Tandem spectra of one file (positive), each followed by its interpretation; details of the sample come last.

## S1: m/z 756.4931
Dominant: [285.241 [C17H33O3+]]
Intermediate: [495.439 [C31H59O4+]; 211.205 [C14H27O+]]
Minor: [229.216 [C14H29O2+]; 95.085 [C7H11+]; 109.101 [C8H13+]]
ID: Head-group and chain ions give sulfoquinovosyldiacylglycerol: SQDG 14:0_14:0, C37H70O12S, [M+NH4]+. It comes off at 12.2 min.

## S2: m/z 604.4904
Dominant: [604.488 [precursor]]
Intermediate: [362.265 [C20H37NNaO3+]; 348.249 [C19H35NNaO3+]]
Minor: [334.240; 352.252; 599.666]
ID: C35H67NNaO5+; most likely C35H67NO5 as [M+Na]+. No structure assigned. It comes off at 11.3 min.

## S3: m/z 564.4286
Dominant: [306.208 [C15H32NO3S+]; 324.219 [C15H34NO4S+]]
Intermediate: [124.006 [C2H6NO3S+]; 528.406 [C30H58NO4S+]]
ID: C30H62NO6S+; most likely C30H61NO6S as [M+H]+. No structure assigned. Likely class: Fatty Acyls. It comes off at 11.1 min.
Ranked candidates for C30H61NO6S [M+H]+: CCCCCCCCCCCCCC(O)C(=O)NC(CS(=O)(=O)O)C(O)CCCCCCCCCCCC 0.13; something else 0.87

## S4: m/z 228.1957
Dominant: [95.085 [C7H11+]; 175.148 [C13H19+]; 109.101 [C8H13+]; 210.185 [C13H24NO+]; 83.085 [C6H11+]; 97.101 [C7H13+]; 193.158 [C13H21O+]]
Intermediate: [81.069 [C6H9+]; 133.101 [C10H13+]; 228.195 [precursor]; 151.148 [C11H19+]; 119.085 [C9H11+]; 123.116 [C9H15+]; 147.116 [C11H15+]; 67.054 [C5H7+]; 111.080 [C7H11O+]; 137.096; 69.070 [C5H9+]; 149.132 [C11H17+]; 211.169 [C13H23O2+]; 93.069 [C7H9+]; 97.064 [C6H9O+]; 107.085 [C8H11+]]
Minor: [151.111 [C10H15O+]; 121.101 [C9H13+]; 135.116 [C10H15+]; 111.116 [C8H15+]; 123.080 [C8H11O+]; 165.163 [C12H21+]; 129.091 [C7H13O2+]; 85.064 [C5H9O+]; 105.069 [C8H9+]; 125.096 [C8H13O+]; 141.090 [C8H13O2+]; 115.075 [C6H11O2+]]
ID: The ion is C13H26NO2+. Likely class: Fatty Acyls. It comes off at 10.8 min.

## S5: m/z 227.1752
Dominant: [227.175 [precursor]]
Intermediate: [209.164 [C12H21N2O+]]
Minor: [100.112 [C6H14N+]; 114.091 [C6H12NO+]; 96.080 [C6H10N+]]
ID: The ion is C12H23N2O2+. It comes off at 11.2 min.

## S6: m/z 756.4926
Dominant: [285.241 [C17H33O3+]]
Intermediate: [495.438 [C31H59O4+]; 211.205 [C14H27O+]]
ID: Lipid: SQDG 14:0_14:0 (C37H70O12S, [M+NH4]+). It comes off at 12.0 min.

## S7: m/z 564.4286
Dominant: [306.208 [C15H32NO3S+]; 324.219 [C15H34NO4S+]]
Intermediate: [124.006 [C2H6NO3S+]; 528.406 [C30H58NO4S+]]
Minor: [546.415 [C30H60NO5S+]]
ID: C30H62NO6S+; most likely C30H61NO6S as [M+H]+. No structure assigned. Likely class: Fatty Acyls. It comes off at 10.9 min.
Ranked candidates for C30H61NO6S [M+H]+: CCCCCCCCCCCCCC(O)C(=O)NC(CS(=O)(=O)O)C(O)CCCCCCCCCCCC 0.13; something else 0.87

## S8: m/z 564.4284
Dominant: [306.208 [C15H32NO3S+]; 324.219 [C15H34NO4S+]]
Intermediate: [124.006 [C2H6NO3S+]; 528.406 [C30H58NO4S+]]
Minor: [546.417 [C30H60NO5S+]]
ID: C30H62NO6S+; most likely C30H61NO6S as [M+H]+. No structure assigned. Likely class: Fatty Acyls. It comes off at 11.1 min.
Ranked candidates for C30H61NO6S [M+H]+: CCCCCCCCCCCCCC(O)C(=O)NC(CS(=O)(=O)O)C(O)CCCCCCCCCCCC 0.13; something else 0.87

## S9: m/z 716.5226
Dominant: [575.502 [C37H67O4+]]
Intermediate: [265.252; 133.086; 89.059; 121.101 [C9H13+]; 237.220 [C16H29O+]; 135.116 [C10H15+]; 95.085 [C7H11+]; 195.003 [C5H8O6P+]; 81.070 [C6H9+]; 280.264; 83.086 [C6H11+]; 109.101 [C8H13+]; 97.101 [C7H13+]; 149.132 [C11H17+]; 311.258; 184.073 [C5H15NO4P+]]
Minor: [123.116 [C9H15+]; 247.244; 163.148 [C12H19+]; 308.295; 219.210 [C16H27+]; 151.149; 111.116 [C8H15+]; 137.132 [C10H17+]; 472.123; 128.016; 507.676; 137.834; 69.070 [C5H9+]; 183.821; 131.970]
ID: The ion is C39H75NO8P+. Likely class: Glycerophospholipids. It comes off at 10.7 min.

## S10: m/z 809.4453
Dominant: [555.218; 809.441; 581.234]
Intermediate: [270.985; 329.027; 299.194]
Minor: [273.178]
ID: No confident match or formula. It comes off at 12.1 min.

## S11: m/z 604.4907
Dominant: [604.488 [precursor]]
Intermediate: [362.265 [C20H37NNaO3+]]
Minor: [363.268]
ID: C35H67NNaO5+; most likely C35H67NO5 as [M+Na]+. No structure assigned. Likely class: Carboxylic acids and derivatives. This ion alone may not settle the call. It comes off at 11.1 min.

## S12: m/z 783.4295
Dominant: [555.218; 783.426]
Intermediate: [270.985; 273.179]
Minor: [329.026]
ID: Unassigned. It comes off at 12.6 min.

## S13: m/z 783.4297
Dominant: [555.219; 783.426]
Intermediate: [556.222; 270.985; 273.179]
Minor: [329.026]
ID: Not annotated. It comes off at 11.9 min.

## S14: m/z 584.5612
Dominant: [566.548 [C36H72NO3+]; 298.309 [C19H40NO+]; 280.299 [C19H38N+]; 548.537 [C36H70NO2+]]
Intermediate: [268.262 [C17H34NO+]; 340.319 [C21H42NO2+]; 133.085; 316.319 [C19H42NO2+]; 89.059]
Minor: [95.085 [C7H11+]; 251.236 [C17H31O+]; 268.299 [C18H38N+]; 60.044 [C2H6NO+]; 109.101 [C8H13+]; 233.225 [C17H29+]; 530.526 [C36H68NO+]; 322.309]
ID: C36H74NO4+; most likely C36H73NO4 as [M+H]+. No structure assigned. Likely class: Sphingolipids. It comes off at 10.8 min.

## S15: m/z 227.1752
Dominant: [227.174 [precursor]]
Intermediate: [209.164 [C12H21N2O+]]
Minor: [100.111 [C6H14N+]; 114.091 [C6H12NO+]; 96.080 [C6H10N+]]
ID: C12H23N2O2+; most likely C12H22N2O2 as [M+H]+. No structure assigned. It comes off at 11.2 min.
Ranked candidates for C12H22N2O2 [M+H]+: 1,8-diazacyclotetradeca-7,14-diene-7,14-diol, OC1=NCCCCCC(O)=NCCCCC1 0.25; 1,8-diazacyclotetradecane-2,7-dione, O=C1CCCCC(=O)NCCCCCCN1 0.11; 6-(3,4,5,6-tetrahydro-2H-azepin-7-ylamino)hexanoic acid, O=C(O)CCCCCNC1=NCCCCC1 0.06; something else 0.58

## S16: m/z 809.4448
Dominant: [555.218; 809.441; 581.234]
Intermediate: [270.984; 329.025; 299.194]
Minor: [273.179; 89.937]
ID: No annotation. It comes off at 12.3 min.

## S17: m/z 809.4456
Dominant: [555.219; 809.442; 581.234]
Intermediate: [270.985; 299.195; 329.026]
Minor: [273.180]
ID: No annotation. It comes off at 12.3 min.

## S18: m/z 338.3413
Dominant: [338.340 [precursor]; 303.304 [C22H39+]; 321.314 [C22H41O+]]
Intermediate: [97.101 [C7H13+]; 135.116 [C10H15+]; 83.085 [C6H11+]; 149.132 [C11H17+]; 111.116 [C8H15+]; 114.091 [C6H12NO+]; 128.106 [C7H14NO+]; 109.101 [C8H13+]; 95.085 [C7H11+]; 121.100 [C9H13+]; 163.148 [C12H19+]; 123.116 [C9H15+]; 142.122 [C8H16NO+]; 100.075 [C5H10NO+]; 81.069 [C6H9+]; 69.069 [C5H9+]; 111.080 [C7H11O+]; 170.153 [C10H20NO+]; 156.138 [C9H18NO+]; 139.111 [C9H15O+]; 177.163 [C13H21+]]
Minor: [125.095 [C8H13O+]; 125.132 [C9H17+]; 97.064 [C6H9O+]; 212.200 [C13H26NO+]; 71.085 [C5H11+]; 191.180; 184.169 [C11H22NO+]; 137.132 [C10H17+]; 153.127 [C10H17O+]; 205.195; 198.185 [C12H24NO+]; 85.101 [C6H13+]]
ID: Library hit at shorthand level: FA 22:1 amide | C22H43NO | [M+H]+. The chain is known only by its carbons and double bonds. It comes off at 10.9 min.

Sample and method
Mass spectrometer: LTQ Orbitrap Elite
Sample metadata: run type: pooled QC
Title: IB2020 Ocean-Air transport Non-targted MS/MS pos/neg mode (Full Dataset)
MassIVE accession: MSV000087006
